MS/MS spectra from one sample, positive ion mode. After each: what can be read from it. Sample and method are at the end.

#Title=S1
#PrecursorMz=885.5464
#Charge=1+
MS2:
(67.0547 : 12.7) <C5H7+>
(81.0701 : 14.8) <C6H9+>
(83.0857 : 13.2) <C6H11+>
(95.0858 : 24.9) <C7H11+>
(121.1016 : 13.7) <C9H13+>
(203.1806 : 13.9) <C15H23+>
(269.2278 : 22.6) <C20H29+>
(287.2384 : 16.3) <C20H31O+>
(339.2902 : 100.0) <C21H39O3+>
(625.5227 : 36.0)
Assignment: C47H82O13P+; most likely C47H81O13P as [M+H]+. No structure assigned. Class: Glycerophospholipids. Estimated probability 0.96. Elutes at 484 s. Energy setting: 27.5.

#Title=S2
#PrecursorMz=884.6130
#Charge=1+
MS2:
(86.0968 : 4.7) <C5H12N+>
(184.0740 : 100.0) <C5H15NO4P+>
Assignment: Level 3: PC 44:9 | C52H86NO8P | [M+H]+. Sum composition; the individual chains are not resolved. Elutes at 552 s. Energy setting: 27.5.

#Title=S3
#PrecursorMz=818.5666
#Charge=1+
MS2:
(86.0967 : 40.5) <C5H12N+>
(146.9822 : 82.0) <C2H5NaO4P+>
(184.0739 : 71.1)
(327.2905 : 9.6) <C20H39O3+>
(489.2389 : 5.3) <C25H39NaO6P+>
(613.5214 : 8.2)
(635.5029 : 100.0)
(759.4970 : 12.9) <C42H73NaO8P+>
(818.5588 : 4.1)
Assignment: C45H82NNaO8P+; most likely C45H82NO8P as [M+Na]+. No structure assigned. Class: Glycerophospholipids. Estimated probability 0.92. Elutes at 594 s. Energy setting: 27.5.

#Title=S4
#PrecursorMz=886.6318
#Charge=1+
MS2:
(86.0968 : 5.2) <C5H12N+>
(184.0740 : 100.0) <C5H15NO4P+>
Assignment: Fragments are those of a phosphatidylcholine. Mass fits PC 44:8, C52H88NO8P, as [M+H]+. Only the total of carbons and double bonds is known. Elutes at 606 s. Energy setting: 27.5.

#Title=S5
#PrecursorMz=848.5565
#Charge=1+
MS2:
(62.9248 : 6.5)
(86.0967 : 59.2) <C5H12N+>
(91.9512 : 64.4)
(146.9830 : 12.6)
(162.9561 : 88.2) <C2H5KO4P+>
(184.0739 : 100.0)
(221.8583 : 8.7)
(223.9980 : 9.2)
(597.4882 : 9.9)
(661.7079 : 10.3)
Assignment: [M+K]+ of PC 38:4, C46H84NO8P. This ion alone may not settle the call. Estimated probability 0.92. Elutes at 617 s. Energy setting: 27.5.

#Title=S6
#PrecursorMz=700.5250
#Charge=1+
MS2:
(67.0545 : 6.8) <C5H7+>
(69.0703 : 6.5) <C5H9+>
(81.0702 : 9.4) <C6H9+>
(83.0856 : 8.8) <C6H11+>
(91.9499 : 26.6)
(95.0860 : 9.8) <C7H11+>
(109.1016 : 6.7) <C8H13+>
(266.2843 : 9.5) <C18H36N+>
(337.2747 : 100.0) <C21H37O3+>
(364.2634 : 19.6)
Assignment: The ion is C39H75NO7P+. Class: Glycerophospholipids. Estimated probability 1.00. Elutes at 638 s. Energy setting: 27.5.

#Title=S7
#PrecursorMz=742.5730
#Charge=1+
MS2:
(57.0340 : 27.9) <C3H5O+>
(57.0704 : 50.6) <C4H9+>
(71.0859 : 40.1) <C5H11+>
(85.1017 : 45.7) <C6H13+>
(86.0969 : 47.9) <C5H12N+>
(91.9535 : 66.5)
(146.9821 : 100.0) <C2H5NaO4P+>
(184.0738 : 99.8)
(537.5266 : 42.0) <C35H69O3+>
(683.4985 : 65.1) <C37H73NaO7P+>
Assignment: The ion is C40H82NNaO7P+. Class: Glycerophospholipids. This ion alone may not settle the call. Estimated probability 0.97. Elutes at 743 s. Energy setting: 27.5.

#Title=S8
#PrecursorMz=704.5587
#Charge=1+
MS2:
(57.0704 : 41.0) <C4H9+>
(71.0858 : 56.1) <C5H11+>
(91.9522 : 100.0)
(184.0737 : 60.8) <C5H15NO4P+>
(293.1354 : 33.2)
(460.5602 : 38.0)
(514.8492 : 30.3)
Assignment: Lipid: PC O-31:1 (C39H78NO7P, [M+H]+). Elutes at 760 s. Energy setting: 27.5.

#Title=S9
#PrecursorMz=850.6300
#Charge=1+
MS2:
(86.0967 : 4.7) <C5H12N+>
(184.0740 : 100.0) <C5H15NO4P+>
Assignment: The ion is C49H89NO8P+. Class: Glycerophospholipids. Estimated probability 0.93. Elutes at 769 s. Energy setting: 27.5.

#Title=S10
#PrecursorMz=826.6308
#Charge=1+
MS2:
(86.0966 : 13.1) <C5H12N+>
(162.9563 : 20.5)
(184.0739 : 100.0) <C5H15NO4P+>
(767.5018 : 4.0)
Assignment: C47H89NO8P+; most likely C47H88NO8P as [M+H]+. No structure assigned. Class: Glycerophospholipids. Estimated probability 0.91. Elutes at 782 s. Energy setting: 27.5.

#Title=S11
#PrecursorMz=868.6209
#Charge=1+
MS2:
(83.1154 : 14.4)
(86.0968 : 44.1) <C5H12N+>
(91.9509 : 56.1)
(146.9817 : 100.0) <C2H5NaO4P+>
(184.0741 : 93.6)
(467.1668 : 13.8)
(598.9748 : 14.5)
(685.5505 : 56.8)
(800.5520 : 20.1)
(809.5494 : 27.4) <C47H79NaO7P+>
Assignment: The ion is C50H88NNaO7P+. Class: Glycerophospholipids. This ion alone may not settle the call. Estimated probability 0.93. Elutes at 827 s. Energy setting: 27.5.

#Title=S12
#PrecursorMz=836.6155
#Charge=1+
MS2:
(86.0967 : 24.3) <C5H12N+>
(146.9822 : 23.3)
(184.0739 : 15.2) <C5H15NO4P+>
(652.6015 : 12.5)
(653.6060 : 100.0)
(777.5990 : 30.1)
Assignment: [M+H]+ of PC 40:5, C48H86NO8P. Estimated probability 0.93. Elutes at 882 s. Energy setting: 27.5.

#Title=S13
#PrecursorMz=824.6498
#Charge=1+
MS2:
(184.0741 : 100.0) <C5H15NO4P+>
Assignment: [M+H]+ of PC O-40:4, C48H90NO7P. Estimated probability 0.99. Elutes at 896 s. Energy setting: 27.5.

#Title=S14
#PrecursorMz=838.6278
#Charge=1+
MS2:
(86.0966 : 32.8) <C5H12N+>
(91.9531 : 7.8)
(146.9822 : 100.0) <C2H5NaO4P+>
(184.0739 : 57.1)
(633.5834 : 22.8)
(654.6133 : 4.7)
(655.5580 : 37.6)
(779.5646 : 14.6) <C43H81NaO8P+>
(838.6247 : 5.1) <C46H90NNaO8P+ precursor>
Assignment: The ion is C46H90NNaO8P+. Class: Glycerophospholipids. This ion alone may not settle the call. Estimated probability 0.94. Elutes at 907 s. Energy setting: 27.5.

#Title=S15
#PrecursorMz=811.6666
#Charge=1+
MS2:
(86.0968 : 15.5) <C5H12N+>
(91.9530 : 9.3)
(146.9823 : 13.7) <C2H5NaO4P+>
(184.0740 : 100.0)
(185.0773 : 9.0)
(628.5997 : 24.0)
(752.5924 : 11.7) <C42H84NNaO6P+>
Assignment: The ion is C45H93N2NaO6P+. Class: Sphingolipids. This ion alone may not settle the call. Estimated probability 0.92. Elutes at 944 s. Energy setting: 27.5.

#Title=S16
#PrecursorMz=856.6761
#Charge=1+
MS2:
(91.9514 : 4.0)
(184.0739 : 100.0) <C5H15NO4P+>
Assignment: The ion is C49H95NO8P+. Class: Glycerophospholipids. Estimated probability 0.99. Elutes at 991 s. Energy setting: 27.5.

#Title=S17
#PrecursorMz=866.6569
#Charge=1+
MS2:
(86.0968 : 34.5) <C5H12N+>
(91.9533 : 53.6)
(133.0443 : 14.9)
(146.9821 : 100.0) <C2H5NaO4P+>
(179.0720 : 15.0) <C10H11O3+>
(184.0741 : 78.1)
(488.4095 : 16.1)
(661.6158 : 20.1)
(683.5897 : 41.4)
(807.5878 : 17.9) <C45H85NaO8P+>
Assignment: [M+Na]+ of PC 40:1, C48H94NO8P. Estimated probability 0.91. Elutes at 1006 s. Energy setting: 27.5.

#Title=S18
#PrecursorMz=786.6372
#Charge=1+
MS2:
(57.0340 : 6.0) <C3H5O+>
(57.0704 : 15.2) <C4H9+>
(71.0858 : 17.5) <C5H11+>
(85.1014 : 10.8) <C6H13+>
(91.9518 : 7.6)
(184.0739 : 100.0) <C5H15NO4P+>
(645.6160 : 5.3) <C43H81O3+>
Assignment: The ion is C45H89NO7P+. Class: Glycerophospholipids. Estimated probability 0.97. Elutes at 1016 s. Energy setting: 27.5.

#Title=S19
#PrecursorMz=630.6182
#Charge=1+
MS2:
(250.2533 : 11.0) <C17H32N+>
(262.2536 : 100.0) <C18H32N+>
(280.2640 : 14.0) <C18H34NO+>
Assignment: The ion is C42H80NO2+. Class: Fatty Acyls. Estimated probability 1.00. Elutes at 1019 s. Energy setting: 27.5.

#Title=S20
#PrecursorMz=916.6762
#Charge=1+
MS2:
(86.0967 : 27.2) <C5H12N+>
(91.9478 : 11.3)
(91.9529 : 25.3)
(126.8636 : 10.1)
(146.9823 : 63.7) <C2H5NaO4P+>
(195.0434 : 8.6)
(254.7394 : 10.0)
(450.0203 : 9.0)
(733.6129 : 100.0)
(857.5988 : 18.9) <C49H87NaO8P+>
Assignment: [M+Na]+ of PC 44:4, C52H96NO8P. This ion alone may not settle the call. Estimated probability 0.92. Elutes at 1023 s. Energy setting: 27.5.

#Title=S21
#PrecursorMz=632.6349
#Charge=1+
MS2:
(91.9508 : 5.8)
(252.2702 : 9.1) <C17H34N+>
(264.2407 : 4.6)
(264.2693 : 100.0) <C18H34N+>
(282.2798 : 14.2) <C18H36NO+>
Assignment: C42H82NO2+; most likely C42H83NO3 as [M+H-H2O]+. No structure assigned. Class: Sphingolipids. Estimated probability 0.95. Elutes at 1065 s. Energy setting: 27.5.

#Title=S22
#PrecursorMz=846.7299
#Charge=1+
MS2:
(91.9509 : 23.2)
(184.0741 : 100.0) <C5H15NO4P+>
(256.7392 : 5.1)
(343.1726 : 5.4)
(462.8440 : 5.2)
(542.4890 : 12.7)
(846.7368 : 24.7) <C49H101NO7P+ precursor>
Assignment: ether phosphatidylcholine; PC O-41:0; C49H100NO7P; [M+H]+. Sum composition; the individual chains are not resolved. Elutes at 1106 s. Energy setting: 27.5.

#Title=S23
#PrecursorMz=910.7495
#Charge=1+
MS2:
(67.0546 : 17.8) <C5H7+>
(81.0703 : 18.6) <C6H9+>
(91.9500 : 38.8)
(95.0863 : 25.3) <C7H11+>
(106.8627 : 16.0)
(109.1020 : 15.8) <C8H13+>
(119.0507 : 15.8) <C8H7O+>
(123.1176 : 24.0) <C9H15+>
(339.3009 : 17.7)
(599.5054 : 100.0)
Assignment: The ion is C55H101NNaO7+. This ion alone may not settle the call. Estimated probability 0.93. Elutes at 1119 s. Energy setting: 27.5.

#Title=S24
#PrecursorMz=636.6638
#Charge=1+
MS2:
(83.0859 : 4.8) <C6H11+>
(91.9528 : 13.5)
(268.3007 : 100.0) <C18H38N+>
(286.3120 : 14.2) <C18H40NO+>
(368.3912 : 22.1) <C24H50NO+>
(618.6578 : 22.6) <C42H84NO+>
Assignment: The ion is C42H86NO2+. Estimated probability 1.00. Elutes at 1130 s. Energy setting: 27.5.

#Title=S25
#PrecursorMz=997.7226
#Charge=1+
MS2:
(79.0546 : 7.0) <C6H7+>
(91.0547 : 8.3) <C7H7+>
(93.0704 : 6.5) <C7H9+>
(95.0860 : 6.2) <C7H11+>
(105.0706 : 7.2) <C8H9+>
(119.0861 : 10.3) <C9H11+>
(669.4880 : 28.6)
(671.5072 : 7.3)
(693.4874 : 59.2)
(997.7263 : 100.0) <C65H98NaO6+ precursor>
Assignment: Tentative composition C65H98NaO6+. Elutes at 1136 s. Energy setting: 27.5.

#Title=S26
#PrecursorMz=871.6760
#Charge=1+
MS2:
(67.0546 : 6.1) <C5H7+>
(81.0702 : 9.1) <C6H9+>
(91.9530 : 7.0)
(95.0863 : 8.0) <C7H11+>
(545.4604 : 6.0) <C35H61O4+>
(567.4409 : 15.3)
(569.4592 : 8.2)
(591.4417 : 17.2)
(645.4875 : 11.7)
(871.6805 : 100.0) <C55H92NaO6+ precursor>
Assignment: Tentative composition C55H92NaO6+. Elutes at 1139 s. Energy setting: 27.5.

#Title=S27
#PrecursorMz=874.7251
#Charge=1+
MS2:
(86.0971 : 4.6) <C5H12N+>
(91.9489 : 10.4)
(91.9552 : 6.9)
(184.0739 : 100.0) <C5H15NO4P+>
(203.9095 : 4.3)
Assignment: Lipid: PC 42:0 (C50H100NO8P, [M+H]+). Only the total of carbons and double bonds is known. Elutes at 1149 s. Energy setting: 27.5.

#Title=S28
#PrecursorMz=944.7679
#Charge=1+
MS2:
(67.0546 : 74.2) <C5H7+>
(81.0701 : 96.3) <C6H9+>
(91.0545 : 71.1) <C7H7+>
(95.0858 : 72.3) <C7H11+>
(105.0702 : 57.0) <C8H9+>
(119.0860 : 79.2) <C9H11+>
(133.1017 : 68.2) <C10H13+>
(203.1800 : 79.0) <C15H23+>
(337.2744 : 100.0) <C21H37O3+>
(623.5063 : 66.6) <C41H67O4+>
Assignment: Tentative composition C61H102NO6+. Elutes at 1166 s. Energy setting: 27.5.

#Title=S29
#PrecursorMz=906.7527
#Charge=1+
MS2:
(67.0546 : 52.3) <C5H7+>
(81.0703 : 100.0) <C6H9+>
(91.0546 : 46.2) <C7H7+>
(91.9487 : 96.1)
(91.9552 : 59.8)
(93.0703 : 52.8) <C7H9+>
(95.0856 : 93.1) <C7H11+>
(107.0862 : 38.5) <C8H11+>
(109.1016 : 54.1) <C8H13+>
(599.5021 : 45.9) <C39H67O4+>
Assignment: The ion is C58H100NO6+. Class: Glycerolipids. Estimated probability 0.99. Elutes at 1166 s. Energy setting: 27.5.

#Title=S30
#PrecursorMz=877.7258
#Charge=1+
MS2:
(67.0546 : 31.6) <C5H7+>
(69.0703 : 31.1) <C5H9+>
(81.0702 : 53.5) <C6H9+>
(95.0859 : 58.3) <C7H11+>
(121.1016 : 36.0) <C9H13+>
(203.1802 : 51.1) <C15H23+>
(269.2266 : 60.6) <C20H29+>
(287.2377 : 100.0) <C20H31O+>
(311.2585 : 37.3) <C19H35O3+>
(573.4905 : 35.7) <C37H65O4+>
Assignment: C57H97O6+; most likely C57H96O6 as [M+H]+. No structure assigned. Class: Glycerolipids. Estimated probability 0.97. Elutes at 1173 s. Energy setting: 27.5.

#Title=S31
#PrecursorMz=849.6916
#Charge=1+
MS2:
(81.0701 : 8.6) <C6H9+>
(83.0859 : 5.3) <C6H11+>
(91.9515 : 15.2)
(95.0858 : 8.2) <C7H11+>
(237.2229 : 5.0) <C16H29O+>
(547.4744 : 12.6)
(569.4549 : 16.6)
(573.4897 : 26.7)
(595.4709 : 34.1)
(849.6970 : 100.0) <C53H94NaO6+ precursor>
Assignment: Tentative composition C53H94NaO6+. Elutes at 1179 s. Energy setting: 27.5.

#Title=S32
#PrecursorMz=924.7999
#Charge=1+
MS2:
(67.0546 : 65.8) <C5H7+>
(81.0702 : 100.0) <C6H9+>
(93.0703 : 43.4) <C7H9+>
(95.0859 : 98.5) <C7H11+>
(107.0859 : 33.4) <C8H11+>
(109.1015 : 46.7) <C8H13+>
(600.5096 : 39.8)
(601.5077 : 39.3)
(626.5259 : 47.7)
(627.5251 : 54.8)
Assignment: The ion is C59H106NO6+. Estimated probability 0.90. Elutes at 1196 s. Energy setting: 27.5.

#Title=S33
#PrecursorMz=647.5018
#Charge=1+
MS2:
(67.0546 : 81.4) <C5H7+>
(79.0545 : 58.7) <C6H7+>
(81.0702 : 99.3) <C6H9+>
(91.0546 : 100.0) <C7H7+>
(93.0702 : 76.3) <C7H9+>
(95.0859 : 96.4) <C7H11+>
(105.0703 : 75.7) <C8H9+>
(107.0860 : 44.8) <C8H11+>
(119.0861 : 88.1) <C9H11+>
(133.1017 : 69.6) <C10H13+>
Assignment: The ion is C41H68NaO4+. This ion alone may not settle the call. Estimated probability 0.97. Elutes at 1198 s. Energy setting: 27.5.

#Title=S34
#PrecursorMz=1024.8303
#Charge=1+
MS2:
(81.0701 : 100.0)
(91.0545 : 76.1) <C7H7+>
(93.0703 : 75.4) <C7H9+>
(95.0859 : 89.9) <C7H11+>
(105.0701 : 68.1) <C8H9+>
(109.1016 : 54.0) <C8H13+>
(119.0859 : 67.8) <C9H11+>
(121.1016 : 52.7) <C9H13+>
(131.0860 : 72.2) <C10H11+>
(184.0739 : 83.9)
Assignment: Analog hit: TG 60:12 | [M+NH4]+ | delta +56.0626 | +C4H8. Likely C67H106O6, observed as [M+NH4]+. The link is tentative. Elutes at 1218 s. Energy setting: 27.5.

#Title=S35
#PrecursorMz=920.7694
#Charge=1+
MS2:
(67.0546 : 60.4) <C5H7+>
(81.0702 : 100.0) <C6H9+>
(91.0545 : 58.3) <C7H7+>
(91.9496 : 68.8)
(93.0703 : 50.5) <C7H9+>
(95.0861 : 82.6) <C7H11+>
(119.0861 : 61.2) <C9H11+>
(133.1018 : 55.0) <C10H13+>
(575.5035 : 77.0) <C37H67O4+>
(852.7126 : 49.3) <C54H94NO6+>
Assignment: The ion is C59H102NO6+. Class: Glycerolipids. Estimated probability 0.99. Elutes at 1221 s. Energy setting: 27.5.

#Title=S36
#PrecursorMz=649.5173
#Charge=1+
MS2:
(67.0546 : 74.3) <C5H7+>
(79.0546 : 35.3) <C6H7+>
(81.0702 : 100.0) <C6H9+>
(91.0545 : 43.6) <C7H7+>
(93.0702 : 53.4) <C7H9+>
(95.0859 : 74.5) <C7H11+>
(105.0702 : 32.2) <C8H9+>
(109.1017 : 38.2) <C8H13+>
(119.0858 : 31.9) <C9H11+>
(133.1016 : 36.2) <C10H13+>
Assignment: The ion is C43H69O4+. Class: Glycerolipids. Estimated probability 0.96. Elutes at 1223 s. Energy setting: 27.5.

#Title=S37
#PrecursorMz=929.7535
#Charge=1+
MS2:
(67.0547 : 5.3) <C5H7+>
(81.0702 : 6.1) <C6H9+>
(95.0858 : 7.9) <C7H11+>
(601.5187 : 6.8)
(623.5057 : 11.5)
(625.5215 : 5.7)
(627.5347 : 6.4)
(647.5039 : 12.7)
(649.5182 : 12.8)
(929.7584 : 100.0) <C59H102NaO6+ precursor>
Assignment: Tentative composition C59H102NaO6+. Elutes at 1228 s. Energy setting: 27.5.

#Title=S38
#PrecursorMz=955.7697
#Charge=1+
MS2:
(81.0701 : 6.7) <C6H9+>
(91.9526 : 7.0)
(95.0864 : 6.0) <C7H11+>
(601.5199 : 6.2)
(623.5019 : 14.8)
(651.5366 : 7.0)
(653.5472 : 6.3)
(673.5187 : 18.8)
(675.5346 : 10.9)
(955.7745 : 100.0) <C61H104NaO6+ precursor>
Assignment: C61H104NaO6+; most likely C61H104O6 as [M+Na]+. No structure assigned. Class: Glycerolipids. Estimated probability 0.90. Elutes at 1236 s. Energy setting: 27.5.

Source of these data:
Species: Mus musculus
Mass spectrometer: Thermo Q Exactive Orbitrap
Run details: material: blood plasma; medium: high-fat diet; treatment: dimethyl fumarate; diet: HFD; sample source: Plasma; chromatography: Reversed phase; Thermo Acclaim C30 (150 x 2.1mm,3um)
Dataset: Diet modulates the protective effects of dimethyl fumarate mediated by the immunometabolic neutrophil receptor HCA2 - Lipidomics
